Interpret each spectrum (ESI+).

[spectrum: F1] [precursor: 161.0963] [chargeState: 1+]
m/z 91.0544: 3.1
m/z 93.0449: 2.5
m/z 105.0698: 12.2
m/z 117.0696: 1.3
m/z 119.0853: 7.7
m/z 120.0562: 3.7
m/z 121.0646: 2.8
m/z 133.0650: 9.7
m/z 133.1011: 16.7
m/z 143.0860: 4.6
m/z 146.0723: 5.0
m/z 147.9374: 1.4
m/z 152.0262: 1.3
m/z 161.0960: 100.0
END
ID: Composition C11H13O+; not identified further. Possibly formed in the source. (p = 1.00). Observed at 0.2 min.
Fragment ions: 161.0960 C11H13O+ precursor | 146.0723 C10H10O+• | 143.0860 C11H11+ | 133.1011 C10H13+ | 133.0650 C9H9O+ | 121.0646 C8H9O+ | 120.0562 C8H8O+• | 119.0853 C9H11+ | 117.0696 C9H9+ | 105.0698 C8H9+ | 91.0544 C7H7+

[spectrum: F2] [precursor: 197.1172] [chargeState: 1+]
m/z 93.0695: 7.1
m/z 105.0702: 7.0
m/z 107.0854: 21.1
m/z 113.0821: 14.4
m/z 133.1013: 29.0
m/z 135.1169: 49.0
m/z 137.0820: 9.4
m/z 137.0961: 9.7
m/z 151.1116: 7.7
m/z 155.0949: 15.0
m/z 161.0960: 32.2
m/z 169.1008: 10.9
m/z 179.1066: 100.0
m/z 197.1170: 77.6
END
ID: [M+H]+ of C11H16O3. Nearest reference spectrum Loliolide, CC1(C)CC(O)CC2(C)OC(=O)C=C12; the fit is partial, so an isomer is as likely. Observed at 0.2 min.
Fragment ions: 197.1170 C11H17O3+ precursor | 179.1066 C11H15O2+ | 161.0960 C11H13O+ | 151.1116 C10H15O+ | 137.0961 C9H13O+ | 135.1169 C10H15+ | 133.1013 C10H13+ | 107.0854 C8H11+ | 105.0702 C8H9+ | 93.0695 C7H9+

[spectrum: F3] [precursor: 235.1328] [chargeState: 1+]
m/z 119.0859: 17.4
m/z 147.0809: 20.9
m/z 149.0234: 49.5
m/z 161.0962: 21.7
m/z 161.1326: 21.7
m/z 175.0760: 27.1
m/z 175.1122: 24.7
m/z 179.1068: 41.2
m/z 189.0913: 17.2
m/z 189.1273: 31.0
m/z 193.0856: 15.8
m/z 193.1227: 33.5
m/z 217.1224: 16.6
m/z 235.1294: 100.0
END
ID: Not annotated. Observed at 0.3 min.

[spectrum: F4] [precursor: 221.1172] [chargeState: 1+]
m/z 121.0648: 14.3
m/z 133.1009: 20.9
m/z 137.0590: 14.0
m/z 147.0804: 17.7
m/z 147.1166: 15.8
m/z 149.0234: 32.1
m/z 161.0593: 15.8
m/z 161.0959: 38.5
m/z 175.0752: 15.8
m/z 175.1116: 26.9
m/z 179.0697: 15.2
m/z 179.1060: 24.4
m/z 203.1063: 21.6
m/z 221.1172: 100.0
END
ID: Composition C13H17O3+; not identified further. (p = 1.00). Observed at 0.5 min.
Fragment ions: 221.1172 C13H17O3+ precursor | 203.1063 C13H15O2+ | 179.1060 C11H15O2+ | 179.0697 C10H11O3+ | 175.1116 C12H15O+ | 175.0752 C11H11O2+ | 161.0959 C11H13O+ | 161.0593 C10H9O2+ | 149.0234 C8H5O3+ | 147.1166 C11H15+ | 147.0804 C10H11O+ | 137.0590 C8H9O2+ | 133.1009 C10H13+ | 121.0648 C8H9O+

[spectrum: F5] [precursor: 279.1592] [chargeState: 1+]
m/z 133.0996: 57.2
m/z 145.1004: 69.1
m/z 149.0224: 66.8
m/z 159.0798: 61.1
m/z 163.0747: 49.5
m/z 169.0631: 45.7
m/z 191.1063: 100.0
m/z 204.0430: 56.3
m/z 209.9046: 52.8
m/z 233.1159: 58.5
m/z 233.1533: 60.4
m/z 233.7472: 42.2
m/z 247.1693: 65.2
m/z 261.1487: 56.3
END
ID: Composition C16H23O4+; not identified further. (p = 0.99). Observed at 0.6 min.
Structure candidates for C16H22O4 [M+H]+, most likely first: CC(C)(Cc1cccc(CC(C)(C)C(=O)O)c1)C(=O)O (0.12) | Pestaloficiol F, CC(C)=CCC12OC1C(O)CC1=C2OC(C)(C)CC1=O (0.10) | COC1=COC=C2CC(C)(C)C(CC(C)(C)C(=O)O)=C21 (0.04) | none of these (0.74)
Fragment ions: 261.1487 C16H21O3+ | 233.1533 C15H21O2+ | 191.1063 C12H15O2+ | 163.0747 C10H11O2+ | 159.0798 C11H11O+ | 149.0224 C8H5O3+ | 145.1004 C11H13+

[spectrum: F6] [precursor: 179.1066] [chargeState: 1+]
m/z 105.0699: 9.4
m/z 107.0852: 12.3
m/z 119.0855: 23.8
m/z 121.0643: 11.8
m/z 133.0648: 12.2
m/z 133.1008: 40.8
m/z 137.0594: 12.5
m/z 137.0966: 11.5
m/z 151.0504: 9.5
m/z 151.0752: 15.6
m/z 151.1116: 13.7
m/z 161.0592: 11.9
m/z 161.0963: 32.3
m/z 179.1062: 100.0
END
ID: Composition C11H15O2+; not identified further. (p = 1.00). Observed at 0.6 min.
Fragment ions: 179.1062 C11H15O2+ precursor | 161.0963 C11H13O+ | 151.1116 C10H15O+ | 151.0752 C9H11O2+ | 137.0966 C9H13O+ | 137.0594 C8H9O2+ | 133.1008 C10H13+ | 133.0648 C9H9O+ | 121.0643 C8H9O+ | 119.0855 C9H11+ | 107.0852 C8H11+ | 105.0699 C8H9+

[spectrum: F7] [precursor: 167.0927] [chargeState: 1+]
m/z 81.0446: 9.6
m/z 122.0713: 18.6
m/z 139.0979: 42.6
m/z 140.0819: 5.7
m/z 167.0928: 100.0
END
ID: Likely formula C7H10N4O ([M+H]+, ion C7H11N4O+). (p = 0.99). Observed at 0.7 min.
Structure candidates for C7H10N4O [M+H]+, most likely first: 4-amino-5-formamidomethyl-2-methylpyrimidine, Cc1ncc(CNC=O)c(N)n1 (0.38) | none of these (0.62)
Fragment ions: 167.0928 C7H11N4O+ precursor | 140.0819 C6H10N3O+ | 139.0979 C6H11N4+ | 122.0713 C6H8N3+ | 81.0446 C4H5N2+

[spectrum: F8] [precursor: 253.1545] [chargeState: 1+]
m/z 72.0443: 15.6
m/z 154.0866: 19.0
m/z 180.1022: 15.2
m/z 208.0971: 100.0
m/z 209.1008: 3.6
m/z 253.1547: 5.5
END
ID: Likely formula C13H20N2O3 ([M+H]+, ion C13H21N2O3+). (p = 0.76). Observed at 0.8 min.
Structure candidates for C13H20N2O3 [M+H]+, most likely first: COc1ccc(OC(=O)N(C)C)c(CN(C)C)c1 (0.06) | COc1ccc(CN(C)C)c(OC(=O)N(C)C)c1 (0.04) | none of these (0.90)
Fragment ions: 253.1547 C13H21N2O3+ precursor | 208.0971 C11H14NO3+ | 180.1022 C10H14NO2+ | 154.0866 C8H12NO2+ | 72.0443 C3H6NO+

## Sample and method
Source given for the study: environmental samples
MS platform: Q Exactive
Preparation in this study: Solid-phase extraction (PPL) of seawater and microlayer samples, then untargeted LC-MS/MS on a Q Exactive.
Setting: seaspray mesocosm
Material: total organic matter
Extract: solid-phase extraction (PPL)
Project: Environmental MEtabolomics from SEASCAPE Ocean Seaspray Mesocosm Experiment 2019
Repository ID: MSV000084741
